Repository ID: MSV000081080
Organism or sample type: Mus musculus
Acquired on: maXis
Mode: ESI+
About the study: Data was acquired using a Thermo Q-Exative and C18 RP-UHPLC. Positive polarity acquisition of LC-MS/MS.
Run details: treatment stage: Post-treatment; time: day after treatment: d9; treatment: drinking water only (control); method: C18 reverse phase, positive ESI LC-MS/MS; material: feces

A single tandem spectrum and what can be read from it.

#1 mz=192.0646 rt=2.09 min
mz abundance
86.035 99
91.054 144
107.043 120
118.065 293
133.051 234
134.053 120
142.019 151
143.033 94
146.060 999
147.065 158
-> C10H10NO3+; most likely C10H9NO3 as [M+H]+. No structure assigned. Estimated probability 0.90.
Annotated peaks: 91.054 C7H7+ loss of C3H3NO3 | 118.065 C8H8N+ loss of C2H2O3 | 146.060 C9H8NO+ loss of CH2O2
Ranked candidates for C10H9NO3 [M+H]+: (2-oxo-2,3-dihydro-1H-indol-3-yl)acetic acid, O=C(O)CC1C(O)=Nc2ccccc21, p=0.07 | 2-(2-hydroxyindol-1-yl)acetic acid, O=C(O)Cn1c(O)cc2ccccc21, p=0.03 | not listed, p=0.90
